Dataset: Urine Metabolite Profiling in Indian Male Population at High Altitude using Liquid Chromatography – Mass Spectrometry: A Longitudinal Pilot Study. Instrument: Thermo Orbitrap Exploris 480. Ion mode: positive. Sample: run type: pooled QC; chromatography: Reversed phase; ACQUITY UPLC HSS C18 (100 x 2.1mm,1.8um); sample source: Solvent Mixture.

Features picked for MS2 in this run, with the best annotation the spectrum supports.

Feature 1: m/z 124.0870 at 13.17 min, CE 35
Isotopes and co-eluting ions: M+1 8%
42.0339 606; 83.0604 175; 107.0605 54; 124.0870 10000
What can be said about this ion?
C6H10N3+; most likely C6H9N3 as [M+H]+. No structure assigned. Confidence 0.99.
Annotated peaks: 124.0870: C6H10N3+ (precursor); 107.0605: C6H7N2+ (loss of NH3); 83.0604: C4H7N2+ (loss of C2H3N); 42.0339: C2H4N+ (loss of C4H6N2)
Structure candidates for C6H9N3 [M+H]+, most likely first: 2,4,6-trimethyl-1,3,5-triazine, Cc1nc(C)nc(C)n1 0.08; Cyanomethine, Cc1cc(N)nc(C)n1 0.08; 2,5-dimethylpyrimidin-4-amine, Cc1ncc(C)c(N)n1 0.03; not listed 0.81

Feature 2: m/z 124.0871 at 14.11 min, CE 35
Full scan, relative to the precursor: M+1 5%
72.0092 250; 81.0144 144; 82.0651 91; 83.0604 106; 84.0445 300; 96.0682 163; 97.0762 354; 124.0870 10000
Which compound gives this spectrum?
Composition C6H10N3+; not identified further. Confidence 1.00.
Annotated peaks: 124.0870: C6H10N3+ (precursor); 97.0762: C5H9N2+ (loss of HCN); 83.0604: C4H7N2+ (loss of C2H3N); 82.0651: C5H8N+ (loss of CH2N2)
Structure candidates for C6H9N3 [M+H]+, most likely first: 2-amino-4,6-dimethylpyrimidine, Cc1cc(C)nc(N)n1 0.35; not listed 0.65

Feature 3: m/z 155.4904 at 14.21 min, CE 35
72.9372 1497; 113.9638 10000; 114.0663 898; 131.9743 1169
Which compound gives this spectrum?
Unknown.

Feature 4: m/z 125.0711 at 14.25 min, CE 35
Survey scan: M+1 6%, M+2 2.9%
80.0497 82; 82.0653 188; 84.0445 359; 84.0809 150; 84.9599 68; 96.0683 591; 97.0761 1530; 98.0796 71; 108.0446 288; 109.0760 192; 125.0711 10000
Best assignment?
C6H9N2O+; most likely C6H8N2O as [M+H]+. No structure assigned. Confidence 0.86.
Annotated peaks: 125.0711: C6H9N2O+ (precursor); 108.0446: C6H6NO+ (loss of NH3); 97.0761: C5H9N2+ (loss of CO); 84.0445: C4H6NO+ (loss of C2H3N); 82.0653: C5H8N+ (loss of HNCO); 80.0497: C5H6N+ (loss of CH3NO)

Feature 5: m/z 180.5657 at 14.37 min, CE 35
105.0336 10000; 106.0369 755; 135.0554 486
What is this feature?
No annotation.

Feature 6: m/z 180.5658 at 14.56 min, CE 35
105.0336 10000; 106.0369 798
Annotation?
No annotation.

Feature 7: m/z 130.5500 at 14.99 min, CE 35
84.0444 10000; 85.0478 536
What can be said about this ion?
Unknown.

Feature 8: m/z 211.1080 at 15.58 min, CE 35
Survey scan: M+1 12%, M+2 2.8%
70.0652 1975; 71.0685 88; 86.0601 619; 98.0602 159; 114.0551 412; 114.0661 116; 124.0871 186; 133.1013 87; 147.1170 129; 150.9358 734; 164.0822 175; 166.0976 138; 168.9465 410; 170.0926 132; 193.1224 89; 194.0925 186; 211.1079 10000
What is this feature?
C10H15N2O3+; most likely C10H14N2O3 as [M+H]+. No structure assigned. Confidence 0.94.
Annotated peaks: 211.1079: C10H15N2O3+ (precursor); 114.0551: C5H8NO2+ (loss of C5H7NO); 98.0602: C5H8NO+; 86.0601: C4H8NO+; 70.0652: C4H8N+
Structure candidates for C10H14N2O3 [M+H]+, most likely first: Cyclic-Pro-hyp, O=C1C2CC(O)CN2C(=O)C2CCCN12 0.42; not listed 0.58
